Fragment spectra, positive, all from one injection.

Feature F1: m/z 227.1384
(108.0670; 7.1),
(109.0762; 16.8) "C6H9N2+",
(120.0830; 8.4),
(121.0753; 8.5) "C7H9N2+",
(122.0826; 54.5) "C7H10N2+•",
(123.0905; 10.0) "C7H11N2+",
(124.0741; 7.9),
(124.0991; 13.6),
(133.0744; 44.3),
(134.0603; 6.7) "C8H8NO+ loss of C3H11NO2",
(134.0829; 22.8) "C8H10N2+•",
(135.0909; 70.5) "C8H11N2+ loss of C3H8O3",
(136.0979; 34.0) "C5H14NO3+ loss of C6H5N",
(137.1069; 100.0) "C8H13N2+ loss of C3H6O3",
(138.1108; 12.6),
(145.0758; 18.8) "C9H9N2+ loss of C2H10O3",
(146.0825; 9.7),
(147.0910; 32.6) "C9H11N2+ loss of C2H8O3",
(148.0982; 18.9) "C9H12N2+•",
(149.1063; 54.8) "C9H13N2+ loss of C2H6O3",
(150.1084; 9.7),
(158.0834; 11.9) "C10H10N2+•",
(159.0896; 10.8),
(160.0965; 8.7) "C7H14NO3+ loss of C4H5N",
(161.1068; 37.3) "C10H13N2+ loss of CH6O3",
(162.1131; 6.3),
(163.0946; 5.5),
(163.1236; 30.4) "C10H15N2+ loss of CH2O2 + H2O",
(164.1263; 7.7),
(173.1084; 20.1) "C11H13N2+ loss of 3 H2O",
(179.1212; 15.5),
(191.1166; 52.1) "C11H15N2O+ loss of 2 H2O",
(198.0987; 6.4),
(209.1272; 20.7) "C11H17N2O2+ loss of H2O",
(210.1292; 7.9),
(227.1374; 21.5) "C11H19N2O3+ precursor"
Assignment: Ion C11H19N2O3+, likely [M+H]+ of C11H18N2O3; structure open. RT = 3.5 min

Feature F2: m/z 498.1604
(139.0386; 100.0) "C7H7O3+",
(140.0421; 6.6),
(150.0546; 7.3) "C8H8NO2+",
(151.0390; 12.8) "C8H7O3+",
(167.0339; 13.9) "C8H7O4+",
(168.0650; 7.6) "C8H10NO3+",
(169.0496; 10.2) "C8H9O4+",
(180.0644; 28.9) "C9H10NO3+",
(181.0475; 4.4),
(192.0645; 6.0) "C10H10NO3+",
(198.0742; 25.1),
(210.0762; 4.9) "C10H12NO4+",
(291.0855; 20.4) "C15H15O6+",
(301.0716; 6.4) "C16H13O6+",
(318.0968; 26.3) "C16H16NO6+",
(319.0853; 16.5) "C9H19O12+",
(336.1067; 31.0) "C16H18NO7+",
(337.1109; 6.6)
Assignment: Ion C22H28NO12+, likely [M+H]+ of C22H27NO12; structure open. Class: Flavonoids. RT = 3.2 min

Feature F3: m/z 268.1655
(121.0764; 9.8) "C7H9N2+",
(133.0768; 10.8) "C8H9N2+",
(135.0897; 11.2),
(136.1002; 6.5),
(137.0725; 8.7),
(137.1036; 9.5),
(145.0769; 7.9) "C9H9N2+",
(147.0911; 16.7) "C9H11N2+",
(148.0975; 28.2) "C6H14NO3+",
(149.1066; 44.3) "C9H13N2+",
(151.0861; 10.4) "C8H11N2O+",
(157.0751; 6.6) "C10H9N2+",
(159.0897; 11.2),
(161.1075; 35.0) "C10H13N2+",
(171.0932; 8.7),
(172.0983; 13.2) "C11H12N2+•",
(173.1077; 7.0) "C11H13N2+ loss of C2H9NO3",
(175.0987; 6.8),
(175.1234; 8.1) "C11H15N2+ loss of C2H7NO3",
(177.1389; 9.0) "C11H17N2+ loss of C2H5NO3",
(179.1164; 7.7) "C10H15N2O+ loss of C3H7NO2",
(185.1072; 7.6) "C12H13N2+ loss of CH9NO3",
(187.1232; 45.1) "C12H15N2+ loss of CH7NO3",
(188.1238; 12.3),
(191.1179; 11.0) "C11H15N2O+ loss of C2H7NO2",
(205.1332; 100.0) "C12H17N2O+ loss of CH5NO2",
(206.1361; 18.2),
(207.1109; 6.6),
(215.1188; 12.6) "C13H15N2O+ loss of 2 H2O + NH3",
(221.1278; 7.3) "C12H17N2O2+ loss of CH5NO",
(223.1443; 14.9) "C12H19N2O2+ loss of CH3NO",
(225.1149; 6.5),
(233.1271; 31.8) "C13H17N2O2+ loss of H2O + NH3",
(250.1531; 7.7) "C13H20N3O2+ loss of H2O",
(251.1371; 12.5) "C13H19N2O3+ loss of NH3",
(268.1625; 13.9) "C13H22N3O3+ precursor"
Assignment: Ion formula probably C13H22N3O3+. RT = 3.7 min

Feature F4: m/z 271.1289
(121.0744; 9.3),
(132.0648; 12.5) "C5H10NO3+",
(133.0781; 16.3),
(134.0836; 21.6) "C8H10N2+•",
(135.0905; 28.1) "C8H11N2+",
(145.0752; 10.6) "C9H9N2+",
(147.0903; 41.3),
(148.0949; 14.6),
(149.0690; 9.8),
(149.1110; 10.4),
(157.0738; 8.6),
(157.0772; 7.9),
(159.0898; 8.4),
(161.0704; 11.0) "C9H9N2O+",
(161.1060; 33.6) "C10H13N2+",
(163.0857; 19.6) "C9H11N2O+",
(163.1241; 17.5) "C10H15N2+",
(171.0909; 21.1) "C11H11N2+",
(173.0722; 8.2) "C10H9N2O+ loss of C2H10O4",
(174.0776; 9.4),
(175.0868; 9.3) "C10H11N2O+ loss of C2H8O4",
(177.1013; 33.2) "C10H13N2O+ loss of C2H6O4",
(181.0972; 10.6) "C9H13N2O2+ loss of C3H6O3",
(187.0853; 7.6) "C11H11N2O+ loss of CH8O4",
(187.1336; 7.6) "C10H19O3+ loss of C2N2O2",
(189.1024; 100.0) "C11H13N2O+ loss of CH6O4",
(190.1047; 17.6),
(205.0967; 8.8) "C11H13N2O2+ loss of CH6O3",
(207.1113; 28.2) "C11H15N2O2+ loss of CH2O2 + H2O",
(208.1174; 7.6),
(217.0970; 13.8) "C12H13N2O2+ loss of 3 H2O",
(225.1236; 8.4) "C11H17N2O3+ loss of CH2O2",
(235.1081; 13.9) "C12H15N2O3+ loss of 2 H2O",
(253.1172; 11.5) "C12H17N2O4+ loss of H2O",
(253.1511; 16.7),
(271.1303; 8.9) "C12H19N2O5+ precursor"
Assignment: Ion C12H19N2O5+, likely [M+H]+ of C12H18N2O5; structure open. RT = 3.3 min

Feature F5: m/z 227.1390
(107.0638; 10.7),
(108.0719; 8.9),
(109.0776; 10.3),
(116.9733; 6.9),
(118.0661; 6.9) "C8H8N+",
(121.0746; 15.7),
(122.0817; 27.0) "C4H12NO3+",
(123.0903; 10.5),
(126.0549; 7.4) "C6H8NO2+",
(132.0681; 6.2),
(133.0744; 16.5),
(134.0820; 14.5) "C5H12NO3+ loss of C6H7N",
(135.0916; 14.5) "C8H11N2+ loss of C3H8O3",
(136.0989; 42.7) "C8H12N2+•",
(137.1060; 100.0) "C8H13N2+ loss of C3H6O3",
(138.1110; 10.5),
(145.0742; 11.6),
(146.0828; 13.5) "C9H10N2+•",
(147.0898; 22.1),
(148.0984; 32.9) "C9H12N2+•",
(149.1066; 55.6) "C9H13N2+ loss of C2H6O3",
(150.1107; 9.9),
(159.0925; 11.4) "C10H11N2+ loss of CH8O3",
(161.1065; 38.8) "C10H13N2+ loss of CH6O3",
(162.1115; 13.5),
(163.1217; 45.3) "C10H15N2+ loss of CH2O2 + H2O",
(165.1030; 10.8) "C9H13N2O+ loss of C2H6O2",
(171.0908; 9.3),
(173.1060; 7.4) "C11H13N2+ loss of 3 H2O",
(176.0930; 6.2),
(179.1189; 15.1) "C10H15N2O+ loss of CH4O2",
(180.1248; 6.7),
(183.1141; 6.4),
(191.1176; 36.8) "C11H15N2O+ loss of 2 H2O",
(209.1277; 13.7) "C11H17N2O2+ loss of H2O",
(227.1378; 19.2) "C11H19N2O3+ precursor"
Assignment: Ion formula C11H19N2O3+; adduct and structure open. Class: Diazines. RT = 3.9 min

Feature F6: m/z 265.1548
(89.0387; 4.7) "C7H5+",
(117.0333; 35.4) "C8H5O+",
(134.0355; 4.5),
(145.0283; 100.0) "C9H5O2+",
(146.0311; 9.2),
(149.0593; 24.7) "C9H9O2+ from *C=Cc1ccc(O)c(OC)c1",
(177.0546; 99.0) "C10H9O3+ feruloyl acylium",
(178.0576; 9.7)
Assignment: Feruloylputrescine, C14H20N2O3, [M+H]+, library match (level 2). SMILES c1cc(O)c(OC)cc1C=CC(=O)NCCCCN. (Phenylpropanoids and polyketides / Cinnamic acids and derivatives). RT = 4.0 min

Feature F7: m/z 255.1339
(108.0795; 15.4) "C7H10N+",
(121.0784; 15.3),
(131.0625; 34.3),
(132.0681; 36.5) "C8H8N2+•",
(133.0732; 25.3),
(134.0881; 13.5),
(135.0910; 25.6) "C8H11N2+",
(143.0594; 25.0) "C9H7N2+",
(145.0747; 100.0) "C9H9N2+",
(146.0811; 28.9) "C6H12NO3+",
(147.0900; 38.3),
(148.0984; 15.1) "C9H12N2+•",
(149.1058; 14.7),
(150.0552; 13.7) "C8H8NO2+",
(157.0740; 42.4),
(158.0825; 23.0) "C10H10N2+•",
(159.0908; 30.9) "C10H11N2+ loss of C2H8O4",
(160.0951; 22.6),
(161.1088; 20.9),
(165.0647; 19.6) "C8H9N2O2+ loss of C4H10O2",
(165.1030; 13.1) "C9H13N2O+ loss of C3H6O3",
(171.0932; 19.2),
(173.1062; 24.4) "C11H13N2+ loss of CH6O4",
(174.1088; 15.6),
(175.0829; 15.6),
(177.1013; 20.5) "C10H13N2O+ loss of C2H6O3",
(178.0872; 20.6) "C10H12NO2+ loss of C2H7NO2",
(185.0706; 13.1) "C11H9N2O+ loss of CH10O3",
(189.1002; 21.8),
(191.1171; 14.3) "C11H15N2O+ loss of CH2O2 + H2O",
(196.0963; 13.6) "C10H14NO3+ loss of C2H5NO",
(201.1018; 30.0) "C12H13N2O+ loss of 3 H2O",
(211.1434; 14.8) "C11H19N2O2+ loss of CO2",
(212.0955; 14.1),
(219.1116; 20.1) "C12H15N2O2+ loss of 2 H2O",
(237.1240; 22.3) "C12H17N2O3+ loss of H2O"
Assignment: Ion C12H19N2O4+, likely [M+H]+ of C12H18N2O4; structure open. RT = 3.5 min

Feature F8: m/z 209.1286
(93.0569; 45.8) "C6H7N+•",
(94.0631; 8.5),
(108.0676; 25.1) "C6H8N2+•",
(109.0752; 33.0) "C6H9N2+",
(120.0684; 15.1) "C7H8N2+•",
(121.0751; 19.7) "C7H9N2+ loss of C4H8O2",
(122.0841; 5.0),
(125.0466; 58.2) "C6H7NO2+•",
(133.0748; 9.3) "C8H9N2+ loss of C3H8O2",
(147.0917; 18.8) "C9H11N2+ loss of C2H6O2",
(148.0979; 16.5),
(149.1071; 17.9) "C9H13N2+ loss of C2H4O2",
(163.1225; 100.0) "C10H15N2+ loss of CH2O2",
(164.1260; 10.3),
(167.0806; 4.3) "C8H11N2O2+ loss of C3H6",
(209.1274; 66.5) "C11H17N2O2+ precursor"
Assignment: Ion formula C11H17N2O2+; adduct and structure open. Class: Carboxylic acids and derivatives. RT = 3.9 min

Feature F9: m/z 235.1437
(91.0538; 13.6) "C7H7+ benzyl/tropylium",
(119.0485; 53.4) "C8H7O+ from *C=Cc1ccc(O)cc1",
(147.0434; 100.0) "C9H7O2+ coumaroyl acylium",
(148.0462; 9.5)
Assignment: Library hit: Coumaroyl putrescin; C13H18N2O2; [M+H]+; NCCCCNC(=O)C=Cc1ccc(O)cc1. RT = 3.6 min

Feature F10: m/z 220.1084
(92.0530; 6.4),
(106.0604; 4.5),
(107.0575; 12.0),
(119.0597; 9.9) "C7H7N2+",
(120.0796; 4.3) "C8H10N+",
(121.0730; 4.9),
(130.0660; 6.3) "C9H8N+ loss of C2H6N2O2",
(131.0604; 6.0) "C8H7N2+ loss of C3H7NO2",
(133.0662; 29.3),
(134.0703; 38.2) "C7H8N3+ loss of C4H6O2",
(134.0947; 4.4),
(135.0884; 5.7),
(136.1069; 5.1),
(143.0603; 4.7) "C9H7N2+ loss of C2H7NO2",
(145.0723; 4.7),
(146.0712; 40.7) "C8H8N3+ loss of C3H6O2",
(147.0879; 14.3),
(148.0763; 14.7) "C9H10NO+ loss of C2H4N2O",
(149.1081; 4.4) "C9H13N2+ loss of C2HNO2",
(157.0736; 15.2),
(160.0807; 5.0),
(161.1070; 22.5) "C10H13N2+ loss of CHNO2",
(162.1144; 10.8) "C10H14N2+•",
(172.0861; 4.2) "C10H10N3+ loss of CH4O2",
(173.1049; 5.2),
(174.1021; 16.7) "C10H12N3+ loss of CH2O2",
(175.0871; 13.8) "C10H11N2O+ loss of CH3NO",
(175.1207; 10.3),
(176.0908; 5.7),
(177.1011; 4.7) "C10H13N2O+ loss of HNCO",
(184.0860; 15.4) "C11H10N3+ loss of 2 H2O",
(193.1022; 4.6),
(202.0967; 100.0) "C11H12N3O+ loss of H2O",
(203.1022; 18.7),
(205.0948; 9.8),
(220.1071; 15.2) "C11H14N3O2+ precursor"
Assignment: Ion C11H14N3O2+, likely [M+H]+ of C11H13N3O2; structure open. RT = 3.8 min

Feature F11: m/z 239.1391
(84.0815; 6.3) "C5H10N+",
(106.0653; 7.2) "C7H8N+",
(107.0605; 7.3) "C6H7N2+",
(117.0683; 4.3),
(119.0592; 24.7) "C7H7N2+",
(123.0924; 12.2) "C7H11N2+",
(124.0989; 13.6),
(132.0787; 5.0),
(133.0755; 28.3) "C8H9N2+",
(134.0953; 100.0) "C9H12N+",
(135.0992; 8.9),
(136.0737; 4.0),
(137.1081; 5.5) "C8H13N2+",
(138.1184; 5.8),
(145.0766; 5.0) "C9H9N2+ loss of C3H10O3",
(147.0907; 6.2) "C9H11N2+ loss of C3H8O3",
(149.1081; 6.5) "C9H13N2+ loss of C3H6O3",
(151.1222; 4.8) "C9H15N2+ loss of C3H4O3",
(153.1382; 24.5) "C9H17N2+ loss of C3H2O3",
(154.1404; 7.6),
(158.0923; 4.7),
(159.0950; 4.6),
(162.0553; 23.6) "C9H8NO2+ loss of C3H11NO",
(175.1226; 46.7) "C11H15N2+ loss of CH2O2 + H2O",
(176.1263; 7.3),
(195.1470; 11.9),
(197.1263; 6.7),
(221.1280; 23.7) "C12H17N2O2+ loss of H2O",
(224.0896; 4.2)
Assignment: Ion C12H19N2O3+, likely [M+H]+ of C12H18N2O3; structure open. RT = 4.2 min

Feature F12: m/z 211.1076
(82.0644; 7.2) "C5H8N+",
(87.0441; 8.6) "C4H7O2+",
(94.0639; 12.3) "C6H8N+",
(107.0708; 4.7) "C4H11O3+",
(108.0448; 14.1) "C6H6NO+",
(108.0800; 8.1) "C7H10N+",
(117.0560; 6.9),
(120.0788; 8.3),
(122.0950; 14.1),
(124.0631; 4.3),
(132.0794; 21.0),
(150.0913; 100.0) "C9H12NO+ loss of CH3NO2",
(151.0933; 11.4),
(168.0999; 13.0),
(176.0706; 27.7) "C10H10NO2+ loss of H2O + NH3",
(193.1005; 4.2),
(194.0790; 8.3)
Assignment: Ion formula C10H15N2O3+; adduct and structure open. RT = 4.2 min

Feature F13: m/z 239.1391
(107.0598; 50.3) "C6H7N2+",
(118.0506; 5.0) "C4H8NO3+",
(119.0608; 14.3) "C7H7N2+",
(120.0673; 6.5),
(124.9905; 9.5),
(133.0738; 5.1),
(135.0426; 4.1),
(143.0031; 4.7),
(145.0282; 4.1),
(147.0928; 14.6) "C9H11N2+ loss of C3H8O3",
(149.1070; 4.2) "C9H13N2+ loss of C3H6O3",
(163.0396; 6.2),
(175.1224; 100.0) "C11H15N2+ loss of CH2O2 + H2O",
(176.1270; 14.9),
(221.1280; 35.9) "C12H17N2O2+ loss of H2O",
(222.1313; 7.1)
Assignment: Ion C12H19N2O3+, likely [M+H]+ of C12H18N2O3; structure open. RT = 4.1 min

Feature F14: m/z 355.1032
(117.0333; 7.8) "C8H5O+",
(135.0440; 18.8) "C8H7O2+",
(145.0282; 18.0) "C9H5O2+",
(163.0397; 100.0) "C9H7O3+",
(164.0423; 8.6)
Assignment: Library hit: Chlorogenic Acid; C16H18O9; [M+H]+; C(=O)(O)C1(O)CC(O)C(O)C(OC(=O)C=Cc2ccc(O)c(O)c2)C1. Could also be Cryptochlorogenic acid (O=C(C=Cc1ccc(O)c(O)c1)OC1C(O)CC(O)(C(=O)O)CC1O). Class: Organic oxygen compounds > Organooxygen compounds. RT = 4.1 min

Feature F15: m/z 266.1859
(94.0648; 19.4) "C6H8N+",
(122.0598; 20.6) "C7H8NO+",
(122.0873; 14.0),
(123.0895; 17.2),
(131.0628; 16.1),
(133.0749; 100.0) "C8H9N2+",
(134.0814; 17.9),
(145.0782; 18.9),
(147.0909; 26.4) "C9H11N2+",
(148.0994; 14.4) "C9H12N2+•",
(149.1058; 15.0),
(151.0854; 12.6) "C8H11N2O+",
(159.0887; 18.4),
(161.1068; 13.3) "C10H13N2+",
(163.0856; 13.9) "C9H11N2O+",
(163.1223; 12.6) "C10H15N2+",
(165.1024; 29.6) "C9H13N2O+",
(173.1096; 12.7),
(175.0867; 81.7),
(175.1232; 13.1) "C11H15N2+ loss of C3H9NO2",
(177.1005; 18.6),
(187.1226; 23.1) "C12H15N2+ loss of C2H9NO2",
(189.1373; 19.0) "C12H17N2+ loss of C2H7NO2",
(191.1149; 12.6),
(193.0978; 16.2) "C10H13N2O2+ loss of C4H11N",
(201.1371; 24.7) "C13H17N2+ loss of CH7NO2",
(203.1535; 33.4) "C13H19N2+ loss of CH5NO2",
(206.1189; 12.6) "C12H16NO2+ loss of C2H8N2",
(207.1501; 21.8) "C12H19N2O+ loss of C2H5NO",
(218.1635; 24.2) "C13H20N3+ loss of CH4O2",
(230.1647; 13.9) "C14H20N3+ loss of 2 H2O",
(231.1489; 25.7) "C14H19N2O+ loss of H2O + NH3",
(248.1752; 21.6) "C14H22N3O+ loss of H2O",
(249.1595; 50.5) "C14H21N2O2+ loss of NH3",
(251.1384; 14.3),
(266.1865; 12.5) "C14H24N3O2+ precursor"
Assignment: Ion formula probably C14H24N3O2+. RT = 3.8 min

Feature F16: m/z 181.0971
(107.0591; 5.2) "C6H7N2+ loss of C3H6O2",
(108.0672; 5.1),
(109.0753; 4.1) "C6H9N2+ loss of C3H4O2",
(118.0534; 5.0),
(121.0752; 52.2) "C7H9N2+ loss of C2H4O2",
(122.0822; 19.0),
(133.0754; 100.0) "C8H9N2+ loss of CH4O2",
(134.0785; 9.5),
(135.0904; 8.8) "C8H11N2+ loss of CH2O2"
Assignment: Ion formula C9H13N2O2+; adduct and structure open. RT = 3.4 min

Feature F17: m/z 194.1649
(94.0646; 4.6) "C6H8N+",
(96.0697; 5.1),
(107.0598; 4.4) "C6H7N2+ loss of C5H13N",
(121.0757; 44.5) "C7H9N2+ loss of C4H11N",
(122.0835; 100.0) "C7H10N2+•",
(123.0892; 12.5),
(133.0749; 17.1),
(135.0909; 26.2) "C8H11N2+ loss of C3H9N",
(136.0986; 7.7),
(139.0856; 5.3),
(147.0908; 8.8),
(149.1050; 4.3),
(177.1379; 43.2) "C11H17N2+ loss of NH3",
(178.1411; 10.6)
Assignment: Ion C11H20N3+, likely [M+H]+ of C11H19N3; structure open. RT = 3.6 min

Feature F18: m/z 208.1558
(107.0605; 15.2) "C6H7N2+",
(108.0679; 16.1) "C6H8N2+•",
(121.0751; 4.4) "C7H9N2+ loss of C3H9N3",
(125.0703; 5.2),
(133.0755; 6.4) "C8H9N2+ loss of C2H9N3",
(134.0824; 4.6),
(149.1073; 100.0) "C9H13N2+ loss of CH5N3",
(150.1100; 9.1)
Assignment: Ion C10H18N5+, likely [M+H]+ of C10H17N5; structure open. RT = 3.5 min

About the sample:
Organism or sample type: Solanum tuberosum
Mass spectrometer: maXis Impact
This injection: material: potato tuber; strain: Purple Majesty; treatment: Chips; flesh color: Purple; method: C18 reversed-phase, positive polarity, maXis Impact
Data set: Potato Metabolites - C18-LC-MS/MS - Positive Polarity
